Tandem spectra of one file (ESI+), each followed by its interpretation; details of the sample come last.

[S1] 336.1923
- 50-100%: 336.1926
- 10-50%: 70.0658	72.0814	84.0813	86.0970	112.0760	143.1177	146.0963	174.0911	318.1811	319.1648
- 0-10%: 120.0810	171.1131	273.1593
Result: Ion formula probably C17H26N3O4+. Confidence 0.50. RT = 151 s.
Fragment ions: 336.1926 = C17H26N3O4+ (precursor); 319.1648 = C17H23N2O4+; 318.1811 = C17H24N3O3+; 273.1593 = C16H21N2O2+; 174.0911 = C11H12NO+; 171.1131 = C8H15N2O2+; 146.0963 = C10H12N+; 143.1177 = C7H15N2O+; 120.0810 = C8H10N+; 112.0760 = C6H10NO+; 86.0970 = C5H12N+; 84.0813 = C5H10N+; 72.0814 = C4H10N+; 70.0658 = C4H8N+

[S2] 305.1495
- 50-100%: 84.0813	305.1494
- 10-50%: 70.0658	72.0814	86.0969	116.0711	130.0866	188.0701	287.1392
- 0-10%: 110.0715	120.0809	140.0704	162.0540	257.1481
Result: Ion formula probably C16H21N2O4+. Confidence 0.65. RT = 148 s.
Fragment ions: 305.1494 = C16H21N2O4+ (precursor); 287.1392 = C16H19N2O3+; 188.0701 = C11H10NO2+; 140.0704 = C7H10NO2+; 130.0866 = C6H12NO2+; 120.0809 = C8H10N+; 116.0711 = C5H10NO2+; 86.0969 = C5H12N+; 84.0813 = C5H10N+; 72.0814 = C4H10N+; 70.0658 = C4H8N+

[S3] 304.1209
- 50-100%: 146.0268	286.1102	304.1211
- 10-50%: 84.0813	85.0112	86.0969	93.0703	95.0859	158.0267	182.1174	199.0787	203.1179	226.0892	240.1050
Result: Ion C13H22NO5S+, likely [M+H]+ of C13H21NO5S; structure open. Class: Carboxylic acids and derivatives. Confidence 0.81. RT = 169 s.
Fragment ions: 304.1211 = C13H22NO5S+ (precursor); 286.1102 = C13H20NO4S+; 240.1050 = C12H18NO2S+; 226.0892 = C11H16NO2S+; 199.0787 = C10H15O2S+; 182.1174 = C10H16NO2+; 158.0267 = C6H8NO2S+; 146.0268 = C5H8NO2S+; 95.0859 = C7H11+; 93.0703 = C7H9+; 86.0969 = C5H12N+; 85.0112 = C4H5S+; 84.0813 = C5H10N+

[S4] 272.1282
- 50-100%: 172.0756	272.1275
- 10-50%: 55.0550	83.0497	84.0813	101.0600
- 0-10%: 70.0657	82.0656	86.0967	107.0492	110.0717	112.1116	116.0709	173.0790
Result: Composition C16H18NO3+; not identified further. Confidence 1.00. RT = 166 s.
Fragment ions: 272.1275 = C16H18NO3+ (precursor); 172.0756 = C11H10NO+; 101.0600 = C5H9O2+; 86.0967 = C5H12N+; 84.0813 = C5H10N+; 83.0497 = C5H7O+; 70.0657 = C4H8N+; 55.0550 = C4H7+

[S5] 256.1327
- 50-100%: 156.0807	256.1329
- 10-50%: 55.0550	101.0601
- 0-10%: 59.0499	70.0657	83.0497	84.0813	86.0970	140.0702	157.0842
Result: Ion C16H18NO2+, likely [M]+ of C16H18NO2; structure open. Class: Pyridines and derivatives. Confidence 0.94. RT = 144 s.
Possible structures for C16H18NO2 [M]+ (probability): O=C(O)CCCC[n+]1ccc(-c2ccccc2)cc1 (in silico): 18%; O=C(O)CCCC[n+]1cccc(-c2ccccc2)c1 (in silico): 3%; something else: 79%
Fragment ions: 256.1329 = C16H18NO2+ (precursor); 156.0807 = C11H10N+; 101.0601 = C5H9O2+; 84.0813 = C5H10N+; 83.0497 = C5H7O+; 70.0657 = C4H8N+; 55.0550 = C4H7+

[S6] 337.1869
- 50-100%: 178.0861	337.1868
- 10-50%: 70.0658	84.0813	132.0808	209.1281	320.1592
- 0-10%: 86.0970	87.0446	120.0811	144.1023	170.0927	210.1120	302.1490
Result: Ion formula probably C16H25N4O4+. Confidence 0.73. RT = 158 s.
Fragment ions: 337.1868 = C16H25N4O4+ (precursor); 210.1120 = C11H16NO3+; 209.1281 = C11H17N2O2+; 178.0861 = C10H12NO2+; 170.0927 = C7H12N3O2+; 144.1023 = C7H14NO2+; 132.0808 = C9H10N+; 120.0811 = C8H10N+; 87.0446 = C4H7O2+; 86.0970 = C5H12N+; 84.0813 = C5H10N+; 70.0658 = C4H8N+

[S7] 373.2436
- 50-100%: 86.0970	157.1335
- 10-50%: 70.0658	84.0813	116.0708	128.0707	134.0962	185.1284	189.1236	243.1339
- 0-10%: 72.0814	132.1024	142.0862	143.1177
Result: Ion C17H33N4O5+, likely [M+H]+ of C17H32N4O5; structure open. Confidence 0.94. RT = 167 s.
Fragment ions: 243.1339 = C11H19N2O4+; 189.1236 = C8H17N2O3+; 185.1284 = C9H17N2O2+; 157.1335 = C8H17N2O+; 143.1177 = C7H15N2O+; 142.0862 = C7H12NO2+; 134.0962 = C9H12N+; 132.1024 = C6H14NO2+; 128.0707 = C6H10NO2+; 116.0708 = C5H10NO2+; 86.0970 = C5H12N+; 84.0813 = C5H10N+; 72.0814 = C4H10N+; 70.0658 = C4H8N+

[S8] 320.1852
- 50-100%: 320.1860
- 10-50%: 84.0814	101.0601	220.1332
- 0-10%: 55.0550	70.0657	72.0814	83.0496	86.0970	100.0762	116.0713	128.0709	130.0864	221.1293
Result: Composition C18H26NO4+; not identified further. Confidence 0.94. RT = 152 s.
Fragment ions: 320.1860 = C18H26NO4+ (precursor); 220.1332 = C13H18NO2+; 130.0864 = C6H12NO2+; 128.0709 = C6H10NO2+; 116.0713 = C5H10NO2+; 101.0601 = C5H9O2+; 100.0762 = C5H10NO+; 86.0970 = C5H12N+; 84.0814 = C5H10N+; 83.0496 = C5H7O+; 72.0814 = C4H10N+; 70.0657 = C4H8N+; 55.0550 = C4H7+

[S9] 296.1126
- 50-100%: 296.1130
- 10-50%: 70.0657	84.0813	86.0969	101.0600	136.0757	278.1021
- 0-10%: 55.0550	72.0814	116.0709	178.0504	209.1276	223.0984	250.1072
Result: Ion C14H18NO6+, likely [M+H]+ of C14H17NO6; structure open. Confidence 0.82. RT = 148 s.
Fragment ions: 296.1130 = C14H18NO6+ (precursor); 278.1021 = C14H16NO5+; 250.1072 = C13H16NO4+; 178.0504 = C9H8NO3+; 136.0757 = C8H10NO+; 116.0709 = C5H10NO2+; 101.0600 = C5H9O2+; 86.0969 = C5H12N+; 84.0813 = C5H10N+; 72.0814 = C4H10N+; 70.0657 = C4H8N+; 55.0550 = C4H7+

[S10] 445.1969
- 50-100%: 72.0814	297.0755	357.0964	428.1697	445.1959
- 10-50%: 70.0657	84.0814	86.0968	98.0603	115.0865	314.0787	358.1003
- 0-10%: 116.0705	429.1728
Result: Level 4: C23H29N2O7+. RT = 168 s.
Fragment ions: 445.1959 = C23H29N2O7+ (precursor); 428.1697 = C23H26NO7+; 357.0964 = C19H17O7+; 314.0787 = C17H14O6+•; 297.0755 = C17H13O5+; 116.0705 = C5H10NO2+; 115.0865 = C5H11N2O+; 98.0603 = C5H8NO+; 86.0968 = C5H12N+; 84.0814 = C5H10N+; 72.0814 = C4H10N+; 70.0657 = C4H8N+

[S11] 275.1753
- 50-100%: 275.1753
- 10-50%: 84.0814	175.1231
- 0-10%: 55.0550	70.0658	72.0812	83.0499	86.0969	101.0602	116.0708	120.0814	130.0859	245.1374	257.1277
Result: Ion formula probably C16H23N2O2+. Another ion of the same compound would help confirm this. Confidence 0.74. RT = 165 s.
Fragment ions: 275.1753 = C16H23N2O2+ (precursor); 175.1231 = C11H15N2+; 130.0859 = C6H12NO2+; 120.0814 = C8H10N+; 116.0708 = C5H10NO2+; 101.0602 = C5H9O2+; 86.0969 = C5H12N+; 84.0814 = C5H10N+; 83.0499 = C5H7O+; 72.0812 = C4H10N+; 70.0658 = C4H8N+; 55.0550 = C4H7+

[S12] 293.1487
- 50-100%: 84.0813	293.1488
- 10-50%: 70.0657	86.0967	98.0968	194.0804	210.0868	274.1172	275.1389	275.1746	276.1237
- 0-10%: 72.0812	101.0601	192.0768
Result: Ion C15H21N2O4+, likely [M+H]+ of C15H20N2O4; structure open. Confidence 0.80. RT = 149 s.
Fragment ions: 293.1488 = C15H21N2O4+ (precursor); 276.1237 = C15H18NO4+; 275.1389 = C15H19N2O3+; 101.0601 = C5H9O2+; 98.0968 = C6H12N+; 86.0967 = C5H12N+; 84.0813 = C5H10N+; 72.0812 = C4H10N+; 70.0657 = C4H8N+

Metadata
Source: Rattus norvegicus
MS platform: Q Exactive
Study design: Male Sprague Dawley rats were fed a control diet or a prebiotic diet (galactooligosaccharides and polydextrose) and fecal and plasma metabolomes were profiled by untargeted LC-MS/MS. Some animals were also subjected to sleep deprivation or social defeat stress. Samples were taken over several time points, alongside environmental samples, blanks and standards.
Material: feces
Time: time point 1
Treatment: control diet
Strain: Sprague Dawley
Extract: methanol-water methanol-water (1:1)
Method: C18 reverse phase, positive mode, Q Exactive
Latitude and longitude as deposited: 42.06 N, 87.67 W
Title: ONR Primary - Stool and Plasma
Accession: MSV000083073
